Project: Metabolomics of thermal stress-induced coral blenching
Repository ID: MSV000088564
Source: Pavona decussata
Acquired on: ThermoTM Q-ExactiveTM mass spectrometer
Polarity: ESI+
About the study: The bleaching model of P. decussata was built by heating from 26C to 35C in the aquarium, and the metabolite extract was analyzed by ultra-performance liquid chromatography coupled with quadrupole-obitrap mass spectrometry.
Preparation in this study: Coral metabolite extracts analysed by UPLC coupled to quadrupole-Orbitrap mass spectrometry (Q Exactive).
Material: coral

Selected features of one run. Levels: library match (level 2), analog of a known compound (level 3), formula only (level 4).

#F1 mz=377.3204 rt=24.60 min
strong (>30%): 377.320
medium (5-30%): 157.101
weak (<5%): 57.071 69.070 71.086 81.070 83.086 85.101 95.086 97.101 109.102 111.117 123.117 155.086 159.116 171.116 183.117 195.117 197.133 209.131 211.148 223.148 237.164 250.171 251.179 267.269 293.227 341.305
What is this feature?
Composition C28H41+; not identified further. Likely class: Steroids and steroid derivatives.
Peak assignments: 377.320 C28H41+ (precursor); 293.227 C22H29+ loss of C6H12; 251.179 C19H23+; 237.164 C18H21+; 223.148 C17H19+; 211.148 C16H19+; 197.133 C15H17+; 195.117 C15H15+; 183.117 C14H15+; 171.116 C13H15+; 159.116 C12H15+; 157.101 C12H13+; 155.086 C12H11+; 123.117 C9H15+; 111.117 C8H15+; 109.102 C8H13+; 97.101 C7H13+; 95.086 C7H11+; 85.101 C6H13+; 83.086 C6H11+; 81.070 C6H9+; 71.086 C5H11+; 69.070 C5H9+; 57.071 C4H9+

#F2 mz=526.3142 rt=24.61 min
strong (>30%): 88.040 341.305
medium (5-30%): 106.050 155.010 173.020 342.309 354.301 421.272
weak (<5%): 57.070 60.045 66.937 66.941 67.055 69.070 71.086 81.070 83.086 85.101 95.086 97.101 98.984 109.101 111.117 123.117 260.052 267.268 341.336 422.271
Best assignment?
Level 3: C24H48NO9P | [M+H]+ | LPS 18:0 or isomer.
Peak assignments: 421.272 C21H42O6P+; 354.301 C21H40NO3+; 341.305 C21H41O3+; 267.268 C18H35O+; 173.020 C3H10O6P+; 155.010 C3H8O5P+; 123.117 C9H15+; 111.117 C8H15+; 109.101 C8H13+; 106.050 C3H8NO3+; 98.984 H4O4P+; 97.101 C7H13+; 95.086 C7H11+

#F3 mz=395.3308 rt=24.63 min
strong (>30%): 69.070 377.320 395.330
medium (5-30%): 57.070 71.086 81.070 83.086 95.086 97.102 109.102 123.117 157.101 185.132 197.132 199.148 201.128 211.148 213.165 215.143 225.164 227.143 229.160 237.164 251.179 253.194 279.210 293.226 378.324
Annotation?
Composition C28H43O+; not identified further. Likely class: Steroids and steroid derivatives.
Peak assignments: 395.330 C28H43O+ (precursor); 377.320 C28H41+ loss of H2O; 293.226 C22H29+; 279.210 C21H27+; 251.179 C19H23+; 237.164 C18H21+; 229.160 C16H21O+; 227.143 C16H19O+; 225.164 C17H21+; 215.143 C15H19O+; 213.165 C16H21+; 211.148 C16H19+; 201.128 C14H17O+; 199.148 C15H19+; 197.132 C15H17+; 185.132 C14H17+; 157.101 C12H13+; 123.117 C9H15+; 109.102 C8H13+; 97.102 C7H13+; 95.086 C7H11+; 83.086 C6H11+; 81.070 C6H9+; 71.086 C5H11+; 69.070 C5H9+; 57.070 C4H9+

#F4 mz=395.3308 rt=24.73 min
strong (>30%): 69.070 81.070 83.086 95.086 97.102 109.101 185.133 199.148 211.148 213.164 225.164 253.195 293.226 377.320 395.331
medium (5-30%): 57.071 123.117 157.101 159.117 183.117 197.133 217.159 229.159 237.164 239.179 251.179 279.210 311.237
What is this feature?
Composition C28H43O+; not identified further. Likely class: Steroids and steroid derivatives.
Peak assignments: 395.331 C28H43O+ (precursor); 377.320 C28H41+ loss of H2O; 311.237 C22H31O+ loss of C6H12; 293.226 C22H29+; 279.210 C21H27+; 253.195 C19H25+; 251.179 C19H23+; 239.179 C18H23+; 237.164 C18H21+; 229.159 C16H21O+; 225.164 C17H21+; 217.159 C15H21O+; 213.164 C16H21+; 211.148 C16H19+; 199.148 C15H19+; 197.133 C15H17+; 185.133 C14H17+; 183.117 C14H15+; 159.117 C12H15+; 157.101 C12H13+; 123.117 C9H15+; 109.101 C8H13+; 97.102 C7H13+; 95.086 C7H11+; 83.086 C6H11+; 81.070 C6H9+; 69.070 C5H9+; 57.071 C4H9+

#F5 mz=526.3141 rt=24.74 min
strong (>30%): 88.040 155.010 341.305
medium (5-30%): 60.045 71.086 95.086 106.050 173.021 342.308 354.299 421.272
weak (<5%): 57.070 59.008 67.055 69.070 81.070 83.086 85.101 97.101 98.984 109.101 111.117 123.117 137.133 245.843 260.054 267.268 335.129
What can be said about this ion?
[M+H]+ of C24H48NO9P. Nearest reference: LPS 18:0; the fit is partial. Class: lysophosphatidylserine.
Peak assignments: 421.272 C21H42O6P+; 354.299 C21H40NO3+; 341.305 C21H41O3+; 267.268 C18H35O+; 173.021 C3H10O6P+; 155.010 C3H8O5P+; 137.133 C10H17+; 123.117 C9H15+; 111.117 C8H15+; 109.101 C8H13+; 106.050 C3H8NO3+; 98.984 H4O4P+; 97.101 C7H13+; 95.086 C7H11+

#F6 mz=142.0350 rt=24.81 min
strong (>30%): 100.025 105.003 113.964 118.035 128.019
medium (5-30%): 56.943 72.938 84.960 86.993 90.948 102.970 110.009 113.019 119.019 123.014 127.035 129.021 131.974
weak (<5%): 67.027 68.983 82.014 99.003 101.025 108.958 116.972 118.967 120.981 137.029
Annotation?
No annotation.

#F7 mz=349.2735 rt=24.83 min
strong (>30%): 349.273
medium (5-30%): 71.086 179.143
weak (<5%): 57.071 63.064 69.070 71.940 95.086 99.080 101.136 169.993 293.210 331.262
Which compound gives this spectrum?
Composition C22H37O3+; not identified further.
Peak assignments: 349.273 C22H37O3+ (precursor); 179.143 C12H19O+; 99.080 C6H11O+; 95.086 C7H11+; 71.086 C5H11+; 69.070 C5H9+; 57.071 C4H9+

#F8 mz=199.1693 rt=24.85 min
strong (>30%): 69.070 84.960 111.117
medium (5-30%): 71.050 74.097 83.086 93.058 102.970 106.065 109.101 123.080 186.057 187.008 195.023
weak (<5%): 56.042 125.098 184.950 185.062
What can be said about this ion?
Composition C12H23O2+; not identified further.
Peak assignments: 111.117 C8H15+ loss of C4H8O2; 109.101 C8H13+ loss of C4H10O2; 83.086 C6H11+; 71.050 C4H7O+; 69.070 C5H9+
Structure candidates, most likely first: CC(C)C(=O)OCC(C)(C)C(O)C(C)C as [M+H-H2O]+ 0.16; (1-hydroxy-2,2,4-trimethylpentan-3-yl) 2-methylpropanoate, CC(C)C(=O)OC(C(C)C)C(C)(C)CO as [M+H-H2O]+ 0.07; [(Z)-oct-5-enyl] 2-methylpropanoate, CCC=CCCCCOC(=O)C(C)C as [M+H]+ 0.04; something else 0.73

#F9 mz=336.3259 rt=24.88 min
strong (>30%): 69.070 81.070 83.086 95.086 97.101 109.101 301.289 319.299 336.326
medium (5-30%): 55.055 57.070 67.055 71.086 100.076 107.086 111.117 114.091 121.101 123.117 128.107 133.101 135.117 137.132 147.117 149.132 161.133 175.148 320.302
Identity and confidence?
Composition C22H42NO+; not identified further.
Peak assignments: 336.326 C22H42NO+ (precursor); 319.299 C22H39O+ loss of NH3; 301.289 C22H37+ loss of H2O + NH3; 175.148 C13H19+; 161.133 C12H17+; 149.132 C11H17+; 147.117 C11H15+; 137.132 C10H17+; 135.117 C10H15+; 133.101 C10H13+; 128.107 C7H14NO+; 123.117 C9H15+; 121.101 C9H13+; 114.091 C6H12NO+; 111.117 C8H15+; 109.101 C8H13+; 107.086 C8H11+; 100.076 C5H10NO+; 97.101 C7H13+; 95.086 C7H11+; 83.086 C6H11+; 81.070 C6H9+; 71.086 C5H11+; 69.070 C5H9+; 67.055 C5H7+; 57.070 C4H9+; 55.055 C4H7+

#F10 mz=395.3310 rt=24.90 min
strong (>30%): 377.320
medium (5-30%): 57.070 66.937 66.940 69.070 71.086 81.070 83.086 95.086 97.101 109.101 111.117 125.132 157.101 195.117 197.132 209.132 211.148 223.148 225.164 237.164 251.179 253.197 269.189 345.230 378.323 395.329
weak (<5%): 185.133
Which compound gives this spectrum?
Composition C28H43O+; not identified further.
Peak assignments: 395.329 C28H43O+ (precursor); 377.320 C28H41+ loss of H2O; 269.189 C19H25O+; 251.179 C19H23+; 237.164 C18H21+; 225.164 C17H21+; 223.148 C17H19+; 211.148 C16H19+; 195.117 C15H15+; 185.133 C14H17+; 157.101 C12H13+; 125.132 C9H17+; 111.117 C8H15+; 109.101 C8H13+; 97.101 C7H13+; 95.086 C7H11+; 83.086 C6H11+; 81.070 C6H9+; 71.086 C5H11+; 69.070 C5H9+; 57.070 C4H9+

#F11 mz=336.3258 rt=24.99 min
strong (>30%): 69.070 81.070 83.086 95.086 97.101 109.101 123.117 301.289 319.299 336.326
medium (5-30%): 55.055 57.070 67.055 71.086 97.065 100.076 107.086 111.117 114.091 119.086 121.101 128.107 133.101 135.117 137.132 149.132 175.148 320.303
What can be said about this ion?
C22H42NO+; most likely C22H41NO as [M+H]+. No structure assigned.
Peak assignments: 336.326 C22H42NO+ (precursor); 319.299 C22H39O+ loss of NH3; 301.289 C22H37+ loss of H2O + NH3; 175.148 C13H19+; 149.132 C11H17+; 137.132 C10H17+; 135.117 C10H15+; 133.101 C10H13+; 128.107 C7H14NO+; 123.117 C9H15+; 121.101 C9H13+; 119.086 C9H11+; 114.091 C6H12NO+; 111.117 C8H15+; 109.101 C8H13+; 107.086 C8H11+; 100.076 C5H10NO+; 97.101 C7H13+; 97.065 C6H9O+; 95.086 C7H11+; 83.086 C6H11+; 81.070 C6H9+; 71.086 C5H11+; 69.070 C5H9+; 67.055 C5H7+; 57.070 C4H9+; 55.055 C4H7+

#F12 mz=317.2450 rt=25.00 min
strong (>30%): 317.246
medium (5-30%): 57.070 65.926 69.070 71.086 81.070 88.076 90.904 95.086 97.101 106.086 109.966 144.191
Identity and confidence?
Composition C19H34NaO2+; not identified further. Another ion of the same compound would help confirm this.
Peak assignments: 317.246 C19H34NaO2+ (precursor); 97.101 C7H13+; 95.086 C7H11+; 81.070 C6H9+; 71.086 C5H11+; 69.070 C5H9+; 57.070 C4H9+

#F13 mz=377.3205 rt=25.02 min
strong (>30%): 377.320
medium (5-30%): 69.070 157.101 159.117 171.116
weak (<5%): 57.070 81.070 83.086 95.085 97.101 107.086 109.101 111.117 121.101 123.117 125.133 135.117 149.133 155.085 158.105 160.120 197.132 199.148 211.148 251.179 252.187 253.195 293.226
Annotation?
Composition C28H41+; not identified further.
Peak assignments: 377.320 C28H41+ (precursor); 293.226 C22H29+ loss of C6H12; 253.195 C19H25+; 251.179 C19H23+; 211.148 C16H19+; 199.148 C15H19+; 197.132 C15H17+; 171.116 C13H15+; 159.117 C12H15+; 157.101 C12H13+; 155.085 C12H11+; 149.133 C11H17+; 135.117 C10H15+; 125.133 C9H17+; 123.117 C9H15+; 121.101 C9H13+; 111.117 C8H15+; 109.101 C8H13+; 107.086 C8H11+; 97.101 C7H13+; 95.085 C7H11+; 83.086 C6H11+; 81.070 C6H9+; 69.070 C5H9+; 57.070 C4H9+
Structure candidates for C28H44O2 [M+H-2H2O]+, most likely first: CC1=C(C=CC2=CCCC3(C)C2CCC3C(C)C=CC(C)C(C)C)CC(O)CC1O 0.06; CC(C)C(C)C=CC(C)C1CCC2C3=C(CCC21C)C1(C)CCC(O)CC1(O)C=C3 (in silico) 0.05; something else 0.89

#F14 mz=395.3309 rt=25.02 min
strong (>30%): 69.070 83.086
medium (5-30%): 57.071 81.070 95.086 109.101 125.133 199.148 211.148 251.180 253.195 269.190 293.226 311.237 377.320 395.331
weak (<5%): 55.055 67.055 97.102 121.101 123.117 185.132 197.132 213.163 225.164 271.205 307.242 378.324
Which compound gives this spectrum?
Composition C28H43O+; not identified further. Likely class: Steroids and steroid derivatives.
Peak assignments: 395.331 C28H43O+ (precursor); 377.320 C28H41+ loss of H2O; 311.237 C22H31O+ loss of C6H12; 307.242 C23H31+ loss of C5H12O; 293.226 C22H29+; 271.205 C19H27O+; 269.190 C19H25O+; 253.195 C19H25+; 251.180 C19H23+; 211.148 C16H19+; 199.148 C15H19+; 185.132 C14H17+; 125.133 C9H17+; 109.101 C8H13+; 95.086 C7H11+; 83.086 C6H11+; 81.070 C6H9+; 69.070 C5H9+; 67.055 C5H7+; 57.071 C4H9+

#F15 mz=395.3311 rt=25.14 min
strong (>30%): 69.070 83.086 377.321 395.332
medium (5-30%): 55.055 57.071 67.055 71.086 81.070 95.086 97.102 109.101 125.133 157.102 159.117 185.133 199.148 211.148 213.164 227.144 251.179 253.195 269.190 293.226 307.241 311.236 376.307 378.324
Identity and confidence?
Composition C28H43O+; not identified further. Likely class: Steroids and steroid derivatives.
Peak assignments: 395.332 C28H43O+ (precursor); 377.321 C28H41+ loss of H2O; 311.236 C22H31O+ loss of C6H12; 293.226 C22H29+; 269.190 C19H25O+; 253.195 C19H25+; 251.179 C19H23+; 227.144 C16H19O+; 213.164 C16H21+; 211.148 C16H19+; 199.148 C15H19+; 185.133 C14H17+; 159.117 C12H15+; 157.102 C12H13+; 125.133 C9H17+; 109.101 C8H13+; 97.102 C7H13+; 95.086 C7H11+; 83.086 C6H11+; 81.070 C6H9+; 71.086 C5H11+; 69.070 C5H9+; 67.055 C5H7+; 57.071 C4H9+; 55.055 C4H7+

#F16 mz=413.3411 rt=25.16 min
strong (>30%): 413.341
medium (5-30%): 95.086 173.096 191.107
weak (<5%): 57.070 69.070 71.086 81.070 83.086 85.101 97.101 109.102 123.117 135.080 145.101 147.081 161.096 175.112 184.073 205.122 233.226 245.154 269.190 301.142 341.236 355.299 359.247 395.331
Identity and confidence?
Composition C28H45O2+; not identified further. Likely class: Steroids and steroid derivatives.
Peak assignments: 413.341 C28H45O2+ (precursor); 395.331 C28H43O+ loss of H2O; 355.299 C25H39O+ loss of C3H6O; 269.190 C19H25O+; 245.154 C16H21O2+; 205.122 C13H17O2+; 191.107 C12H15O2+; 175.112 C12H15O+; 173.096 C12H13O+; 161.096 C11H13O+; 147.081 C10H11O+; 145.101 C11H13+; 135.080 C9H11O+; 123.117 C9H15+; 109.102 C8H13+; 97.101 C7H13+; 95.086 C7H11+; 85.101 C6H13+; 83.086 C6H11+; 81.070 C6H9+; 71.086 C5H11+; 69.070 C5H9+; 57.070 C4H9+

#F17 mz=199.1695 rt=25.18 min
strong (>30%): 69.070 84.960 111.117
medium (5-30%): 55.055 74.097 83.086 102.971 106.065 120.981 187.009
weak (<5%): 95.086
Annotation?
Composition C12H23O2+; not identified further.
Peak assignments: 111.117 C8H15+ loss of C4H8O2; 95.086 C7H11+; 83.086 C6H11+; 69.070 C5H9+; 55.055 C4H7+
Structure candidates, most likely first: CC(C)C(=O)OCC(C)(C)C(O)C(C)C as [M+H-H2O]+ 0.16; (1-hydroxy-2,2,4-trimethylpentan-3-yl) 2-methylpropanoate, CC(C)C(=O)OC(C(C)C)C(C)(C)CO as [M+H-H2O]+ 0.07; [(Z)-oct-5-enyl] 2-methylpropanoate, CCC=CCCCCOC(=O)C(C)C as [M+H]+ 0.04; something else 0.73

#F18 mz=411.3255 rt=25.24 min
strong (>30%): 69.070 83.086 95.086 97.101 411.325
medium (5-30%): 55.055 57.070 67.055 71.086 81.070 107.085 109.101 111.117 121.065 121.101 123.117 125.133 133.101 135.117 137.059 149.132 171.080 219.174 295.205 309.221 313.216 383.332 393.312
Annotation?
Composition C28H43O2+; not identified further. Likely class: Steroids and steroid derivatives.
Peak assignments: 411.325 C28H43O2+ (precursor); 383.332 C27H43O+ loss of CO; 313.216 C21H29O2+ loss of C7H14; 309.221 C22H29O+; 295.205 C21H27O+; 219.174 C15H23O+; 171.080 C12H11O+; 149.132 C11H17+; 135.117 C10H15+; 133.101 C10H13+; 125.133 C9H17+; 123.117 C9H15+; 121.101 C9H13+; 121.065 C8H9O+; 111.117 C8H15+; 109.101 C8H13+; 107.085 C8H11+; 97.101 C7H13+; 95.086 C7H11+; 83.086 C6H11+; 81.070 C6H9+; 71.086 C5H11+; 69.070 C5H9+; 67.055 C5H7+; 57.070 C4H9+; 55.055 C4H7+

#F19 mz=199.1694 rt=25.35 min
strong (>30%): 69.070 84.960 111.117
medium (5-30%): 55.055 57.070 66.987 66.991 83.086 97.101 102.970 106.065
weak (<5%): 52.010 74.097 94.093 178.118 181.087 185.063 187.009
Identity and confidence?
Composition C12H23O2+; not identified further.
Peak assignments: 111.117 C8H15+ loss of C4H8O2; 97.101 C7H13+; 83.086 C6H11+; 69.070 C5H9+; 57.070 C4H9+; 55.055 C4H7+
Structure candidates, most likely first: CC(C)C(=O)OCC(C)(C)C(O)C(C)C as [M+H-H2O]+ 0.16; (1-hydroxy-2,2,4-trimethylpentan-3-yl) 2-methylpropanoate, CC(C)C(=O)OC(C(C)C)C(C)(C)CO as [M+H-H2O]+ 0.07; [(Z)-oct-5-enyl] 2-methylpropanoate, CCC=CCCCCOC(=O)C(C)C as [M+H]+ 0.04; something else 0.73

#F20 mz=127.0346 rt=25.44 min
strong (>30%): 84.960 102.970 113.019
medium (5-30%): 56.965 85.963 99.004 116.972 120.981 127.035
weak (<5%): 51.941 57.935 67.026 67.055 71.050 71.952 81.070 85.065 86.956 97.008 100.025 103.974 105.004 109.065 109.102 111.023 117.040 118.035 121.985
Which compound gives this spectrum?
Unassigned.

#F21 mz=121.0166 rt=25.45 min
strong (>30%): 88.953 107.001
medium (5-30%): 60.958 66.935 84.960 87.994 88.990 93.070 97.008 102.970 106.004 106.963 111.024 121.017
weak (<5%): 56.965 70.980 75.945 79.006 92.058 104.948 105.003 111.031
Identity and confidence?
Unknown.

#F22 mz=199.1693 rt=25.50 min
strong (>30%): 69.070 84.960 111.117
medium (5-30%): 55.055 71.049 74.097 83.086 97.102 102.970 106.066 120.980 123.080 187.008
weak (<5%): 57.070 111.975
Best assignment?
Composition C12H23O2+; not identified further.
Peak assignments: 111.117 C8H15+ loss of C4H8O2; 97.102 C7H13+; 83.086 C6H11+; 71.049 C4H7O+; 69.070 C5H9+; 57.070 C4H9+; 55.055 C4H7+
Structure candidates, most likely first: CC(C)C(=O)OCC(C)(C)C(O)C(C)C as [M+H-H2O]+ 0.16; (1-hydroxy-2,2,4-trimethylpentan-3-yl) 2-methylpropanoate, CC(C)C(=O)OC(C(C)C)C(C)(C)CO as [M+H-H2O]+ 0.07; [(Z)-oct-5-enyl] 2-methylpropanoate, CCC=CCCCCOC(=O)C(C)C as [M+H]+ 0.04; something else 0.73
